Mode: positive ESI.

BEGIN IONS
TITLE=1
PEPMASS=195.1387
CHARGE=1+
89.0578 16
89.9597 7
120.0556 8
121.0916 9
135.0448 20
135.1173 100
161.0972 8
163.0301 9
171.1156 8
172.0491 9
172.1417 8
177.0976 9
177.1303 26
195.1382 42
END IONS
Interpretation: The ion is C12H19O2+. (p = 0.97). RT = 157 s.
Peak assignments: m/z 135.1173 C10H15+; m/z 161.0972 C11H13O+; m/z 195.1382 C12H19O2+ (precursor)
Structure candidates for C12H18O2 [M+H]+, most likely first: C=C(C)C1CC=C(C)C(OC(C)=O)C1: 24%; (4-prop-1-en-2-ylcyclohexen-1-yl)methyl acetate, C=C(C)C1CC=C(COC(C)=O)CC1: 4%; none of these: 72%

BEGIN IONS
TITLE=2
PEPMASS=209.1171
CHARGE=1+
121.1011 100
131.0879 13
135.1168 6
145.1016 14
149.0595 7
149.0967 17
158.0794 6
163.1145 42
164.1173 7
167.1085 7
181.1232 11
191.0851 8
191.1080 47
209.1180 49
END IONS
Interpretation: The ion is C12H17O3+. (p = 1.00). RT = 154 s.
Peak assignments: m/z 121.1011 C9H13+; m/z 135.1168 C10H15+; m/z 145.1016 C11H13+; m/z 149.0595 C9H9O2+; m/z 149.0967 C10H13O+; m/z 181.1232 C11H17O2+; m/z 191.1080 C12H15O2+; m/z 209.1180 C12H17O3+ (precursor)

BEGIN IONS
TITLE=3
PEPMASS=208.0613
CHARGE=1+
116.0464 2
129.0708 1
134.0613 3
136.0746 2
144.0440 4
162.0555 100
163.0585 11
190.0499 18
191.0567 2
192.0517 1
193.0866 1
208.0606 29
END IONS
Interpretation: The ion is C10H10NO4+. (p = 1.00). RT = 122 s.
Peak assignments: m/z 144.0440 C9H6NO+; m/z 162.0555 C9H8NO2+; m/z 190.0499 C10H8NO3+; m/z 208.0606 C10H10NO4+ (precursor)

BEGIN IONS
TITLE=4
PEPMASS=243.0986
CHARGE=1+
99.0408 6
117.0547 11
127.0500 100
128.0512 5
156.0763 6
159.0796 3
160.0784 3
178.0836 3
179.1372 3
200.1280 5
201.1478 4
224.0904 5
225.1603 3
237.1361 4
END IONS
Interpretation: C10H15N2O5+; most likely C10H14N2O5 as [M+H]+. No structure assigned. (p = 0.91). RT = 98 s.
Peak assignments: m/z 117.0547 C5H9O3+; m/z 127.0500 C5H7N2O2+
Structure candidates for C10H14N2O5 [M+H]+, most likely first: Thymidine, Cc1cn(C2CC(O)C(CO)O2)c(=O)[nH]c1=O: 13%; none of these: 87%

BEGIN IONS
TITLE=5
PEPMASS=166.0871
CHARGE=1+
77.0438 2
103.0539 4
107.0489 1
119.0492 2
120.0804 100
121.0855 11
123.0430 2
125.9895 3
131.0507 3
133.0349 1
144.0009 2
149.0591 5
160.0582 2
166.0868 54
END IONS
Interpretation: Putatively Phenylalanine (C9H11NO2, [M+H]+): NC(Cc1ccccc1)C(=O)O. Belongs to Organic acids and derivatives / Carboxylic acids and derivatives. RT = 23 s.
Peak assignments: m/z 103.0539 C8H7+; m/z 107.0489 C7H7O+; m/z 120.0804 C8H10N+; m/z 149.0591 C9H9O2+; m/z 166.0868 C9H12NO2+ (precursor)

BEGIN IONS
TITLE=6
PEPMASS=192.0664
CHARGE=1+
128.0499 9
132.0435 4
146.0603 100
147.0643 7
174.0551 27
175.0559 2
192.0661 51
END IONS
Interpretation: The ion is C10H10NO3+. Class: Indoles and derivatives. (p = 1.00). RT = 142 s.
Peak assignments: m/z 128.0499 C9H6N+; m/z 146.0603 C9H8NO+; m/z 174.0551 C10H8NO2+; m/z 192.0661 C10H10NO3+ (precursor)

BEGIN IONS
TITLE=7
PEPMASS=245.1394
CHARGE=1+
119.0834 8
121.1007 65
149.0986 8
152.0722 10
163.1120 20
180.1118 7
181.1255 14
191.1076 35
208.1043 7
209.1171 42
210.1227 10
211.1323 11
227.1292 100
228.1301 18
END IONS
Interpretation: C12H21O5+; most likely C12H20O5 as [M+H]+. No structure assigned. (p = 0.94). RT = 158 s.
Peak assignments: m/z 121.1007 C9H13+; m/z 163.1120 C11H15O+; m/z 191.1076 C12H15O2+; m/z 209.1171 C12H17O3+; m/z 227.1292 C12H19O4+

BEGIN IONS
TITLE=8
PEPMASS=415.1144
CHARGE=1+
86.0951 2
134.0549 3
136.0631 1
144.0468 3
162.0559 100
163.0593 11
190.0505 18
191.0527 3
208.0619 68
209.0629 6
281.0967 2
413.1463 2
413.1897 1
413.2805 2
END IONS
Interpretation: The ion is C20H19N2O8+. (p = 0.98). RT = 124 s.
Peak assignments: m/z 162.0559 C9H8NO2+; m/z 190.0505 C10H8NO3+; m/z 208.0619 C10H10NO4+

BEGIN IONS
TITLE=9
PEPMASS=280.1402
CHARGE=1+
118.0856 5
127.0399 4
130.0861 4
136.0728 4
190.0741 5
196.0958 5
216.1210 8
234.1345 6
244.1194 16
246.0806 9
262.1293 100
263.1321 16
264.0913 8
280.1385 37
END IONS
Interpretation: C11H22NO7+; most likely C11H21NO7 as [M+H]+. No structure assigned. Class: Carboxylic acids and derivatives. (p = 0.95). RT = 21 s.
Peak assignments: m/z 118.0856 C5H12NO2+; m/z 127.0399 C6H7O3+; m/z 130.0861 C6H12NO2+; m/z 234.1345 C10H20NO5+; m/z 244.1194 C11H18NO5+; m/z 262.1293 C11H20NO6+; m/z 280.1385 C11H22NO7+ (precursor)
Structure candidates for C11H21NO7 [M+H]+, most likely first: N-(1-Deoxy-1-fructosyl)valine, CC(C)C(NCC1(O)OC(CO)C(O)C1O)C(=O)O: 23%; CC(C)C(NCC(=O)C(O)C(O)C(O)CO)C(=O)O: 12%; N-(1-deoxy-fructopyranos-1-yl)-valine betaine, CC(C)C(NCC1(O)OCC(O)C(O)C1O)C(=O)O: 9%; CC(C)C(NC(C=O)C(O)C(O)C(O)CO)C(=O)O: 7%; none of these: 49%

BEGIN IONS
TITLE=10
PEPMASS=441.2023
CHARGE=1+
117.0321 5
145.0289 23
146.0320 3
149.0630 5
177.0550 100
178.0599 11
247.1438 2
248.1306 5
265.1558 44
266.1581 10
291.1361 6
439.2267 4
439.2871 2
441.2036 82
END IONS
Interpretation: Tentative: Diferuloyl putrescine (C24H28N2O6, [M+H]+), COc1cc(C=CC(=O)NCCCCNC(=O)C=Cc2ccc(O)c(OC)c2)ccc1O, or a close isomer. Compound class: Benzenoids > Phenols. RT = 236 s.
Peak assignments: m/z 145.0289 C9H5O2+; m/z 177.0550 C10H9O3+; m/z 265.1558 C14H21N2O3+; m/z 441.2036 C24H29N2O6+ (precursor)

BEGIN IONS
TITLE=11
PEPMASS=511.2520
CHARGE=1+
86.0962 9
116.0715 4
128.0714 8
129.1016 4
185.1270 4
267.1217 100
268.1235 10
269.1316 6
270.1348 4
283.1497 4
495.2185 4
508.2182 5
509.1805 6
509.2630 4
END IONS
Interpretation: The ion is C24H40NaO10+. This ion alone may not settle the call. (p = 0.98). RT = 156 s

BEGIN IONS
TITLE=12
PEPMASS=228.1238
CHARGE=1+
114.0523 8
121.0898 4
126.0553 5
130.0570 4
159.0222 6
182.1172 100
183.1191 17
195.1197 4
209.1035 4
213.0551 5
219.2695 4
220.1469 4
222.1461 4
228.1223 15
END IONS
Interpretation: The ion is C11H18NO4+. Class: Carboxylic acids and derivatives. (p = 0.99). RT = 196 s.
Peak assignments: m/z 126.0553 C6H8NO2+; m/z 182.1172 C10H16NO2+; m/z 228.1223 C11H18NO4+ (precursor)

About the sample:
Source: Mus musculus
Acquired on: maXis
Strain: C57Bl/6
Material: feces
Genotype: Cd8a knockout
Antibiotics: none
Health: NASH, CD8KO
Time: 6 months
Extract: ethanol-water (9:1)
Method: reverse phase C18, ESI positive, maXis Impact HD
Treatment: normal chow diet
Title: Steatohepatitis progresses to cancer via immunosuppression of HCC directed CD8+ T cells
